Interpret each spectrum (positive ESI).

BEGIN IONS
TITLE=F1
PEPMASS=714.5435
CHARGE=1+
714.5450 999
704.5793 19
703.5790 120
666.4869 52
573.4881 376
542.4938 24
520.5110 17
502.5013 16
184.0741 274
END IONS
Assigned ions: 573.4881 C37H65O4+, 184.0741 C5H15NO4P+. Lipid: PC O-32:3 (C40H76NO7P, [M+H]+). Only the total of carbons and double bonds is known. RT = 344 s

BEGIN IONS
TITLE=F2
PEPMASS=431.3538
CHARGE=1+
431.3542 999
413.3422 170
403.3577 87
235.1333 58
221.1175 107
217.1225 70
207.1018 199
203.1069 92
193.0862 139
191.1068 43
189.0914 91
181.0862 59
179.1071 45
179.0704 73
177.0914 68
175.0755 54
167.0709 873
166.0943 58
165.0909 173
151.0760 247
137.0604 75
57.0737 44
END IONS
Main product ions: 207.1018 C12H15O3+, 167.0709 C9H11O3+, 151.0760 C9H11O2+. The ion is C28H47O3+. RT = 321 s

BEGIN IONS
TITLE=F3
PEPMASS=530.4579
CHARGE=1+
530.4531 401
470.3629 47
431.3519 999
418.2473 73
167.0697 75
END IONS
The ion is C34H60NO3+. RT = 322 s

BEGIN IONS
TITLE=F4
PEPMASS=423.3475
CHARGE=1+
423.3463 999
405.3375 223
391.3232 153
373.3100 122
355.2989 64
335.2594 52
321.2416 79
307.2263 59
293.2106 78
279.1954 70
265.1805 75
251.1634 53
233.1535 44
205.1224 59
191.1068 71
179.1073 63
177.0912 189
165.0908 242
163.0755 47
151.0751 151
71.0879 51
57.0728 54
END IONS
Fragments: 405.3375 C26H45O3+, 177.0912 C11H13O2+, 165.0908 C10H13O2+. Ion formula probably C26H47O4+. RT = 294 s

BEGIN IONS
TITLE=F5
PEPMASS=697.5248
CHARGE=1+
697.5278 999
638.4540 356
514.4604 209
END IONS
[M+Na]+ of SM 32:1;O2, C37H75N2O6P. RT = 302 s

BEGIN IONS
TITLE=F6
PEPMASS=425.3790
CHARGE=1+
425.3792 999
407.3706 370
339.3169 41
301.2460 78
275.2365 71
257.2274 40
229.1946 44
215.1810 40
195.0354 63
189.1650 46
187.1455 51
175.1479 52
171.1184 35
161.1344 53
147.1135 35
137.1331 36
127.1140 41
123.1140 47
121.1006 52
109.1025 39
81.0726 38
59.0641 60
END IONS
The ion is C30H49O+. RT = 301 s

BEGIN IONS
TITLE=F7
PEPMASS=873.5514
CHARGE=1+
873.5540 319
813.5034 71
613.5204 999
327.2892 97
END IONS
Peaks explained: 613.5204 C40H69O4+, 327.2892 C20H39O3+. Likely formula C46H81O13P ([M+H]+, ion C46H82O13P+). Class: Glycerophospholipids. RT = 335 s

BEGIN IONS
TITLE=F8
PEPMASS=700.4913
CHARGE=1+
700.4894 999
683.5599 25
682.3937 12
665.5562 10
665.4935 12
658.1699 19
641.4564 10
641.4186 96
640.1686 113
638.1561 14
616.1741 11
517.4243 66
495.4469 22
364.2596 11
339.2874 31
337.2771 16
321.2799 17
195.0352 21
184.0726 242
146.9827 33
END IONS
The ion is C36H72NNaO8P+. Class: Glycerophospholipids. RT = 310 s

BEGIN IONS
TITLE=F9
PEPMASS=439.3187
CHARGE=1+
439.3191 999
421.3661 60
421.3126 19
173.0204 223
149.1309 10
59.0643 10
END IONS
The ion is C27H44NaO3+. This ion alone may not settle the call. RT = 294 s

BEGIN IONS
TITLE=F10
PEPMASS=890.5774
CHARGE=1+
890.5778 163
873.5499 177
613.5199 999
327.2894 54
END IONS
Fragment formulas: 873.5499 C46H82O13P+, 613.5199 C40H69O4+. Likely formula C46H81O13P ([M+NH4]+, ion C46H85NO13P+). Class: Glycerophospholipids. RT = 333 s

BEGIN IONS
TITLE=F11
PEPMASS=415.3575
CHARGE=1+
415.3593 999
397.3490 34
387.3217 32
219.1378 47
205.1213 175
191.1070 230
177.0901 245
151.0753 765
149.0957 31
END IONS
The ion is C28H47O2+. RT = 311 s.
Candidates for C28H46O2 [M+H]+, with the chance of each: CC(C)=CCCC(C)CCCC(C)CCCC1(C)CCc2cc(O)c(C)c(C)c2O1 (0.08); CC(C)=CCCC(C)CCCC(C)CCCC1(C)CCc2c(C)c(O)cc(C)c2O1 (0.07); other (0.85)

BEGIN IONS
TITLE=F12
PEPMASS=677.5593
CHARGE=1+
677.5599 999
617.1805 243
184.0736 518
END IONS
SM 32:0;O2, C37H77N2O6P, [M+H]+; sphingomyelin by its class-specific fragments. Sum composition; the individual chains are not resolved. RT = 317 s

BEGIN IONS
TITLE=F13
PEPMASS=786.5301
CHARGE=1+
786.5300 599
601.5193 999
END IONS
The ion is C42H77NO10P+. Class: Glycerophospholipids. RT = 332 s

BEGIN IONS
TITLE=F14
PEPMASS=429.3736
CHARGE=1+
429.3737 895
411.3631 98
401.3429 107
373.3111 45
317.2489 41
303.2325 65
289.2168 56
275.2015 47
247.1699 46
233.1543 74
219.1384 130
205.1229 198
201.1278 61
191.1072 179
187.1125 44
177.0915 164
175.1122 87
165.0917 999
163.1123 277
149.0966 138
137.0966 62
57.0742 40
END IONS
Peaks explained: 165.0917 C10H13O2+, 163.1123 C11H15O+. The ion is C29H49O2+. Class: Prenol lipids. RT = 324 s

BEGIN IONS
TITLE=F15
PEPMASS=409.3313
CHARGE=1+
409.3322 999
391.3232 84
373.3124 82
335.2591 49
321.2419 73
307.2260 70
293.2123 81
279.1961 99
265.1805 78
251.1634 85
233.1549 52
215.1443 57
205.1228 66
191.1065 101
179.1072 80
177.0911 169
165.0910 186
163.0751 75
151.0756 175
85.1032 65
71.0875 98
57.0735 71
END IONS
Precursor ion composition C25H45O4+; no structure assigned. RT = 291 s

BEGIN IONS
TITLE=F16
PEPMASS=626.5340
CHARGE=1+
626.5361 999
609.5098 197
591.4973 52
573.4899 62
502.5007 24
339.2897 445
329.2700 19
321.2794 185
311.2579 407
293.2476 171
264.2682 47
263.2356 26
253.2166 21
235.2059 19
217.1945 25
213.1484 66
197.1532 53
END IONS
Likely formula C37H68O6 ([M+NH4]+, ion C37H72NO6+). RT = 342 s

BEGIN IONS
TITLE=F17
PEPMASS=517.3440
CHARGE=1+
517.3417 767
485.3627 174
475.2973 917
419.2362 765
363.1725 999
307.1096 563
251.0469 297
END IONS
Fragment formulas: 475.2973 C28H44O4P+, 419.2362 C24H36O4P+, 363.1725 C20H28O4P+, 307.1096 C16H20O4P+. Ion formula probably C31H50O4P+. RT = 324 s.
Candidates for C31H49O4P [M+H]+, with the chance of each: CC(C)OP(=O)(Oc1ccc(C(C)(C)C)cc1C(C)(C)C)Oc1ccc(C(C)(C)C)cc1C(C)(C)C (in silico) (0.12); other (0.88)

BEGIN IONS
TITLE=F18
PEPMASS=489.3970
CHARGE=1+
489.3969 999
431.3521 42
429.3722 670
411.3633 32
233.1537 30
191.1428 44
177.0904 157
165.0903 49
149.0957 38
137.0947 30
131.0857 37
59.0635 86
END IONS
The ion is C31H53O4+. RT = 340 s

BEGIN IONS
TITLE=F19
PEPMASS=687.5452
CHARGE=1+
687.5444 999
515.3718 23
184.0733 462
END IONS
Level 3: SM 33:2;O2 | C38H75N2O6P | [M+H]+. RT = 293 s

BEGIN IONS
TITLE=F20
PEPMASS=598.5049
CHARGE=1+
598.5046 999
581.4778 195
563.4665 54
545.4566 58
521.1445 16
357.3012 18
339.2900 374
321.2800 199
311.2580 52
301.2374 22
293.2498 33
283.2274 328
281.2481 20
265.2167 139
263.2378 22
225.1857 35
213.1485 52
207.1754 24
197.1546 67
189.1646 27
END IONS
Level 4: C35H68NO6+. RT = 304 s

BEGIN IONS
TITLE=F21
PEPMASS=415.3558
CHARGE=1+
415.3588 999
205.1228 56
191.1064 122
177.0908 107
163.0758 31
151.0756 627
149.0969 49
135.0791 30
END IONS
The ion is C28H47O2+. RT = 334 s.
Candidates for C28H46O2 [M+H]+, with the chance of each: CC(C)=CCCC(C)CCCC(C)CCCC1(C)CCc2cc(O)c(C)c(C)c2O1 (0.07); CC(C)=CCCC(C)CCCC(C)CCCC1(C)CCc2c(C)c(O)cc(C)c2O1 (0.07); other (0.86)

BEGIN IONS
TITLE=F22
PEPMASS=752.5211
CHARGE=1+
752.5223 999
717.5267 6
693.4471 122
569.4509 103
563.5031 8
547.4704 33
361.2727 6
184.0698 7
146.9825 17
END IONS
Likely formula C40H76NO8P ([M+Na]+, ion C40H76NNaO8P+). Class: Glycerophospholipids. RT = 332 s

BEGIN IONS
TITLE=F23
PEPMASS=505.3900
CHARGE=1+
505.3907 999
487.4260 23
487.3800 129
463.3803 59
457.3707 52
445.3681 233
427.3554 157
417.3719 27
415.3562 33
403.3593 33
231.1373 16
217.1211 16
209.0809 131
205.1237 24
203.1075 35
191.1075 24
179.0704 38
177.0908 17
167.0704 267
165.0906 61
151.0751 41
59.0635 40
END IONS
The ion is best explained as C31H53O5+. RT = 336 s

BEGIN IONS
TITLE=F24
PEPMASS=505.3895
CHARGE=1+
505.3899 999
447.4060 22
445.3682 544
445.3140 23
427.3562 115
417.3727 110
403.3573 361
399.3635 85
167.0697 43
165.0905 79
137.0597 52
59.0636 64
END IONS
Fragment formulas: 445.3682 C29H49O3+, 427.3562 C29H47O2+, 417.3727 C28H49O2+, 403.3573 C27H47O2+. Formula C31H52O5 ([M+H]+), rings plus double bonds: 6. No structure assigned. RT = 292 s

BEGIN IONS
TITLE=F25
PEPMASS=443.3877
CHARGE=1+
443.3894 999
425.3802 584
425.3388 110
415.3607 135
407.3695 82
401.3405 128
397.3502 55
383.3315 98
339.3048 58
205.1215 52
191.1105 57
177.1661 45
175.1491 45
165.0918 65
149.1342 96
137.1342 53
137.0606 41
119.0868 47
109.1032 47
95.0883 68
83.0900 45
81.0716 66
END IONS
The ion is C30H51O2+. RT = 304 s

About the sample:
Organism or sample type: Homo sapiens
Material: white subcutaneous adipose tissue
Method: QTOF positive mode
Project: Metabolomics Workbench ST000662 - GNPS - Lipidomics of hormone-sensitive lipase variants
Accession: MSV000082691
